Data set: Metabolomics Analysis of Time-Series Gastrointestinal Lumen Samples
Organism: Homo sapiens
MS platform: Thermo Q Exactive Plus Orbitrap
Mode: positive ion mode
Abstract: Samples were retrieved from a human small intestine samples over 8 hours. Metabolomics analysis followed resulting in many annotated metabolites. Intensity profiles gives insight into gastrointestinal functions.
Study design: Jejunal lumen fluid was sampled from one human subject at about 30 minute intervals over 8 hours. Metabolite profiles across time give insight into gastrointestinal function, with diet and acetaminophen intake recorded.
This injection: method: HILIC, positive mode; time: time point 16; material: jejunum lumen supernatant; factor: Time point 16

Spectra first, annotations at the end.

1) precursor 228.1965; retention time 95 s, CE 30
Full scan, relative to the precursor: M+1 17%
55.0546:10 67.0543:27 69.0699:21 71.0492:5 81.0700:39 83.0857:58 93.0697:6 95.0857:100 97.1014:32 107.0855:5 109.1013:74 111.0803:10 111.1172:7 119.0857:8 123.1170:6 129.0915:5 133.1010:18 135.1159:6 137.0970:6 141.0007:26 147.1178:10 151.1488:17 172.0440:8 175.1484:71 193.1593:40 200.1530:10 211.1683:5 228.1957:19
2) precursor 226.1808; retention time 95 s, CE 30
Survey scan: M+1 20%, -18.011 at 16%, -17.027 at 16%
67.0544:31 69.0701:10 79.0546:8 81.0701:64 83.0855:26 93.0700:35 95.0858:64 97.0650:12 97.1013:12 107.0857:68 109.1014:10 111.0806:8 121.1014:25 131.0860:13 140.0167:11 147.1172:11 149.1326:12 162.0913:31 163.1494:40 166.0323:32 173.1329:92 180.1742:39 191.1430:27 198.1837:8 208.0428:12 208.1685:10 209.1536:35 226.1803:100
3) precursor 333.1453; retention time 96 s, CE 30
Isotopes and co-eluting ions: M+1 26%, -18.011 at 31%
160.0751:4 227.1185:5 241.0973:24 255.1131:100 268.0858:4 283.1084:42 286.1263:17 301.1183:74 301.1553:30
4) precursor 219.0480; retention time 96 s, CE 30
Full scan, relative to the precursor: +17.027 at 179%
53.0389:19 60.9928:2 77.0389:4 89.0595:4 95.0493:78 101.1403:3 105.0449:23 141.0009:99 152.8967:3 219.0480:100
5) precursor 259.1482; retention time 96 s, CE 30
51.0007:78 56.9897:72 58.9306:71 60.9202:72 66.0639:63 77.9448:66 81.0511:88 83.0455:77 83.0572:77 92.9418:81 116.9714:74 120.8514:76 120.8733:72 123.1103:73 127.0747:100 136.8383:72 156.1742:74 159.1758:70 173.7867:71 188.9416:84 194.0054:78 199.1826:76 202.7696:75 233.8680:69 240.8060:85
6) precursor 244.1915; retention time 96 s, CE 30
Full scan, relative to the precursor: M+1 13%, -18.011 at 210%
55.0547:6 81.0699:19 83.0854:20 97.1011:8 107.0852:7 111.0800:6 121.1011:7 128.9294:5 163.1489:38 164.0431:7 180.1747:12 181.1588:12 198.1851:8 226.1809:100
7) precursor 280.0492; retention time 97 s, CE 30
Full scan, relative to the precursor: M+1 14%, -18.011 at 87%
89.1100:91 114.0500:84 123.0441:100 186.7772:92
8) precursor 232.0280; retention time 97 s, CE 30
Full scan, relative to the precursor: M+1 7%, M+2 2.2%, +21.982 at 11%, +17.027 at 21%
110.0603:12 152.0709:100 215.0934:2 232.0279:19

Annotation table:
1 (228.1965): Ion formula C13H26NO2+; adduct and structure open. Likely class: Fatty Acyls. Estimated probability 1.00.
Annotated peaks: 55.0546 C4H7+ loss of C9H19NO2 | 67.0543 C5H7+ loss of C8H19NO2 | 69.0699 C5H9+ loss of C8H17NO2 | 71.0492 C4H7O+ loss of C9H19NO | 81.0700 C6H9+ loss of C7H17NO2 | 83.0857 C6H11+ loss of C7H15NO2 | 93.0697 C7H9+ loss of C6H17NO2 | 95.0857 C7H11+ loss of C6H15NO2 | 97.1014 C7H13+ loss of C6H13NO2 | 107.0855 C8H11+ loss of C5H15NO2 | 109.1013 C8H13+ loss of C5H13NO2 | 111.0803 C7H11O+ loss of C6H15NO | 111.1172 C8H15+ loss of C5H11NO2 | 119.0857 C9H11+ loss of C4H15NO2 | 123.1170 C9H15+ loss of C4H11NO2 | 129.0915 C7H13O2+ loss of C6H13N | 133.1010 C10H13+ loss of C3H13NO2 | 147.1178 C11H15+ loss of C2H11NO2 | 151.1488 C11H19+ loss of C2H7NO2 | 175.1484 C13H19+ loss of 2 H2O + NH3 | 193.1593 C13H21O+ loss of H2O + NH3 | 228.1957 C13H26NO2+ precursor
2 (226.1808): Ion formula C13H24NO2+; adduct and structure open.
Annotated peaks: 67.0544 C5H7+ loss of C8H17NO2 | 69.0701 C5H9+ loss of C8H15NO2 | 79.0546 C6H7+ loss of C7H17NO2 | 81.0701 C6H9+ loss of C7H15NO2 | 83.0855 C6H11+ loss of C7H13NO2 | 93.0700 C7H9+ loss of C6H15NO2 | 95.0858 C7H11+ loss of C6H13NO2 | 97.0650 C6H9O+ loss of C7H15NO | 97.1013 C7H13+ loss of C6H11NO2 | 107.0857 C8H11+ loss of C5H13NO2 | 109.1014 C8H13+ loss of C5H11NO2 | 111.0806 C7H11O+ loss of C6H13NO | 121.1014 C9H13+ loss of C4H11NO2 | 131.0860 C10H11+ loss of C3H13NO2 | 147.1172 C11H15+ loss of C2H9NO2 | 149.1326 C11H17+ loss of C2H7NO2 | 163.1494 C12H19+ loss of CH5NO2 | 173.1329 C13H17+ loss of 2 H2O + NH3 | 180.1742 C12H22N+ loss of CH2O2 | 191.1430 C13H19O+ loss of H2O + NH3 | 209.1536 C13H21O2+ loss of NH3 | 226.1803 C13H24NO2+ precursor
3 (333.1453): Ion C17H21N2O5+, likely [M+H]+ of C17H20N2O5; structure open. Estimated probability 0.95.
Annotated peaks: 160.0751 C10H10NO+ loss of C7H11NO4 | 227.1185 C14H15N2O+ loss of C3H6O4 | 241.0973 C14H13N2O2+ loss of C3H8O3 | 255.1131 C15H15N2O2+ loss of C2H6O3 | 283.1084 C16H15N2O3+ loss of CH6O2 | 301.1183 C16H17N2O4+ loss of CH4O
4 (219.0480): Ion C12H11O2S+, likely [M+H]+ of C12H10O2S; structure open. Likely class: Benzene and substituted derivatives. Estimated probability 1.00.
Structure candidates for C12H10O2S [M+H]+, most likely first: 0.45 Diphenylsulfone, O=S(=O)(c1ccccc1)c1ccccc1 | 0.55 none of these
Annotated peaks: 53.0389 C4H5+ loss of C8H6O2S | 77.0389 C6H5+ loss of C6H6O2S | 95.0493 C6H7O+ loss of C6H4OS | 141.0009 C6H5O2S+ loss of C6H6 | 219.0480 C12H11O2S+ precursor
5 (259.1482): Unknown.
6 (244.1915): Ion C13H26NO3+, likely [M+H]+ of C13H25NO3; structure open. Likely class: Fatty Acyls.
Structure candidates for C13H25NO3 [M+H]+, most likely first: 0.16 12-formamidododecanoic acid, O=CNCCCCCCCCCCCC(=O)O | 0.09 N-Undecanoylglycine, CCCCCCCCCCC(=O)NCC(=O)O | 0.03 13-amino-13-oxotridecanoic acid, NC(=O)CCCCCCCCCCCC(=O)O (in silico) | 0.72 none of these
Annotated peaks: 55.0547 C4H7+ loss of C9H19NO3 | 81.0699 C6H9+ loss of C7H17NO3 | 83.0854 C6H11+ loss of C7H15NO3 | 97.1011 C7H13+ loss of C6H13NO3 | 107.0852 C8H11+ loss of C5H15NO3 | 111.0800 C7H11O+ loss of C6H15NO2 | 121.1011 C9H13+ loss of C4H13NO3 | 163.1489 C12H19+ loss of CH7NO3 | 180.1747 C12H22N+ loss of CH2O2 + H2O | 181.1588 C12H21O+ loss of CH5NO2 | 198.1851 C12H24NO+ loss of CH2O2 | 226.1809 C13H24NO2+ loss of H2O
7 (280.0492): Ion formula C9H14NO7S+; adduct and structure open. Another ion of the same compound would help confirm this. Estimated probability 0.91.
Annotated peaks: 123.0441 C7H7O2+ loss of C2H7NO5S
8 (232.0280): Ion formula C8H10NO5S+; adduct and structure open. Likely class: Organic sulfuric acids and derivatives.
Annotated peaks: 110.0603 C6H8NO+ loss of C2H2O4S | 152.0709 C8H10NO2+ loss of SO3 | 232.0279 C8H10NO5S+ precursor
